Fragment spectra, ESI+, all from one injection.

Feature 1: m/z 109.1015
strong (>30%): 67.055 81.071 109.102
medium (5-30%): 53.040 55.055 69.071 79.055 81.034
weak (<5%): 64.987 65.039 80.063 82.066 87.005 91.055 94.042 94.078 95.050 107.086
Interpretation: Composition C8H13+; not identified further. (p = 1.00). Energy setting: 27.5.
Assigned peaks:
- 109.102 C8H13+ precursor
- 81.071 C6H9+
- 79.055 C6H7+
- 69.071 C5H9+
- 67.055 C5H7+
- 65.039 C5H5+
- 55.055 C4H7+
- 53.040 C4H5+

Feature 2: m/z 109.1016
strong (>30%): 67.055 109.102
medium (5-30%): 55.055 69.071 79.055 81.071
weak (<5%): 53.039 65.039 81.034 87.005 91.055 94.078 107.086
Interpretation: Composition C8H13+; not identified further. (p = 1.00). Energy setting: 27.5.
Assigned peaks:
- 109.102 C8H13+ precursor
- 81.071 C6H9+
- 79.055 C6H7+
- 69.071 C5H9+
- 67.055 C5H7+
- 65.039 C5H5+
- 55.055 C4H7+

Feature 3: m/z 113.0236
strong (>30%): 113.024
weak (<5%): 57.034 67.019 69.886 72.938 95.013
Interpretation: C5H5O3+; most likely C5H4O3 as [M+H]+. No structure assigned. (p = 0.95). Energy setting: 27.5.
Assigned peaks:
- 113.024 C5H5O3+ precursor
- 95.013 C5H3O2+
- 67.019 C4H3O+
- 57.034 C3H5O+
Ranked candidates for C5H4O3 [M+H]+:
- 2-Furoic acid, O=C(O)c1ccco1, p=0.37
- 3-hydroxy-2H-pyran-2-one, O=c1occcc1O, p=0.04
- something else, p=0.59

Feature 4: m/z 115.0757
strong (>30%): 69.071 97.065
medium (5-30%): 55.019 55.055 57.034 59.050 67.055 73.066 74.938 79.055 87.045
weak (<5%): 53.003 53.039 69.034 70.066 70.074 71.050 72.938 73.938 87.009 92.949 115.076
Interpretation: C6H11O2+; most likely C6H10O2 as [M+H]+. No structure assigned. Likely class: Lactones. (p = 0.97). Energy setting: 27.5.
Assigned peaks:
- 115.076 C6H11O2+ precursor
- 97.065 C6H9O+
- 87.045 C4H7O2+
- 79.055 C6H7+
- 73.066 C4H9O+
- 69.071 C5H9+
- 69.034 C4H5O+
- 67.055 C5H7+
- 59.050 C3H7O+
- 57.034 C3H5O+
- 55.055 C4H7+
- 55.019 C3H3O+

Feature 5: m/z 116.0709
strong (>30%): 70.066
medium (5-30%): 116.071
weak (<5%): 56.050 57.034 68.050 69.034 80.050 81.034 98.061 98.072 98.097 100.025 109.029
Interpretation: Proline, O=C(O)C1CCCN1; C5H9NO2, [M+H]+. No standard was run. (p = 0.90). Energy setting: 27.5.
Assigned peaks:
- 116.071 C5H10NO2+ precursor
- 70.066 C4H8N+ pyrrolinium (proline/pyrrolidine immonium)
Ranked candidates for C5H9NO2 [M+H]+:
- Proline, O=C(O)C1CCCN1, p=0.90
- something else, p=0.10

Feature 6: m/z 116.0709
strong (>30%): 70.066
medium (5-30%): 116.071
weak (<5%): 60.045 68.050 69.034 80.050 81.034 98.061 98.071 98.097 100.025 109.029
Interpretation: Proline, O=C(O)C1CCCN1; C5H9NO2, [M+H]+. No standard was run. Likely class: Carboxylic acids and derivatives. (p = 0.90). Energy setting: 27.5.
Assigned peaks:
- 116.071 C5H10NO2+ precursor
- 70.066 C4H8N+ pyrrolinium (proline/pyrrolidine immonium)
Ranked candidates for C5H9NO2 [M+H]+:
- Proline, O=C(O)C1CCCN1, p=0.90
- something else, p=0.10

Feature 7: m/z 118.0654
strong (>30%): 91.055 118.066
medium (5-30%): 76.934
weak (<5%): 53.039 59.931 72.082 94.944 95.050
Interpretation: Composition C8H8N+; not identified further. (p = 1.00). Energy setting: 27.5.
Assigned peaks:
- 118.066 C8H8N+ precursor
- 91.055 C7H7+

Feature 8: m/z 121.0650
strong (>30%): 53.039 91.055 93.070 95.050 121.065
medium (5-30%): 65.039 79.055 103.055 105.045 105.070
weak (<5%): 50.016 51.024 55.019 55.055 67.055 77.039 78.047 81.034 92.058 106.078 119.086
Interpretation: Composition C8H9O+; not identified further. Likely class: Benzene and substituted derivatives. (p = 1.00). Energy setting: 27.5.
Assigned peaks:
- 121.065 C8H9O+ precursor
- 103.055 C8H7+
- 95.050 C6H7O+
- 93.070 C7H9+
- 91.055 C7H7+
- 81.034 C5H5O+
- 79.055 C6H7+
- 77.039 C6H5+
- 65.039 C5H5+
- 53.039 C4H5+

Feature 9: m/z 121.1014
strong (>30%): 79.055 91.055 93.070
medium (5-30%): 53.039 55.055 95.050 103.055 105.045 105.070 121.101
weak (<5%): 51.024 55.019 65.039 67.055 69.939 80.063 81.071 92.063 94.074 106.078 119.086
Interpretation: Composition C9H13+; not identified further. (p = 1.00). Energy setting: 27.5.
Assigned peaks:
- 121.101 C9H13+ precursor
- 105.070 C8H9+
- 93.070 C7H9+
- 91.055 C7H7+
- 79.055 C6H7+
- 55.055 C4H7+
- 53.039 C4H5+
Ranked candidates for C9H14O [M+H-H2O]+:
- cyclonona-2,6-dien-1-ol, OC1C=CCCC=CCC1, p=0.06
- nona-3,5,7-trien-2-ol, CC=CC=CC=CC(C)O, p=0.03
- something else, p=0.91

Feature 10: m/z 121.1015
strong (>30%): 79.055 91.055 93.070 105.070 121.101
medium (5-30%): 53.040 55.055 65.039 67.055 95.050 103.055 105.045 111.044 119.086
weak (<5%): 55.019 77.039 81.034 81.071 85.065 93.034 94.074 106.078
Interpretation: Composition C9H13+; not identified further. (p = 1.00). Energy setting: 27.5.
Assigned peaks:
- 121.101 C9H13+ precursor
- 105.070 C8H9+
- 93.070 C7H9+
- 91.055 C7H7+
- 81.071 C6H9+
- 79.055 C6H7+
- 67.055 C5H7+
- 65.039 C5H5+
- 55.055 C4H7+
- 53.040 C4H5+

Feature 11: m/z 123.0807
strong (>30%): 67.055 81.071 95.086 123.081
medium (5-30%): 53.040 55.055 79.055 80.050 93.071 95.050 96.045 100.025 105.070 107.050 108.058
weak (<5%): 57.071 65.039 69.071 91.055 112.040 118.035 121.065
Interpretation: C8H11O+; most likely C8H10O as [M+H]+. No structure assigned. Likely class: Phenols. (p = 0.94). Energy setting: 27.5.
Assigned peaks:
- 123.081 C8H11O+ precursor
- 108.058 C7H8O+•
- 107.050 C7H7O+
- 105.070 C8H9+
- 95.086 C7H11+
- 95.050 C6H7O+
- 93.071 C7H9+
- 81.071 C6H9+
- 79.055 C6H7+
- 67.055 C5H7+
- 57.071 C4H9+
- 55.055 C4H7+
- 53.040 C4H5+
Ranked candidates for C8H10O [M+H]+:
- 3,4-Xylenol, Cc1ccc(O)cc1C, p=0.06
- 2-Methylbenzyl alcohol, Cc1ccccc1CO, p=0.04
- 2,4-dimethylphenol, Cc1ccc(O)c(C)c1, p=0.04
- 4-Ethylphenol, CCc1ccc(O)cc1, p=0.04
- 2,6-Xylenol, Cc1cccc(C)c1O, p=0.04
- something else, p=0.78

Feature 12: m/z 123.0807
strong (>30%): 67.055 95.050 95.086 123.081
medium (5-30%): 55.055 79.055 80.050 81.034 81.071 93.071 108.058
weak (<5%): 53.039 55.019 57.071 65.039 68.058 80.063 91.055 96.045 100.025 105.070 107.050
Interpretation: Composition C8H11O+; not identified further. (p = 1.00). Energy setting: 27.5.
Assigned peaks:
- 123.081 C8H11O+ precursor
- 105.070 C8H9+
- 95.086 C7H11+
- 95.050 C6H7O+
- 93.071 C7H9+
- 91.055 C7H7+
- 81.071 C6H9+
- 81.034 C5H5O+
- 79.055 C6H7+
- 67.055 C5H7+
- 65.039 C5H5+
- 55.055 C4H7+
- 53.039 C4H5+

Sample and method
Species named by the depositors: Syzygium hancei
MS platform: Q Exactive
Title: Reference metabolome of Syzygium hancei, several tissues, redundant spectra removed
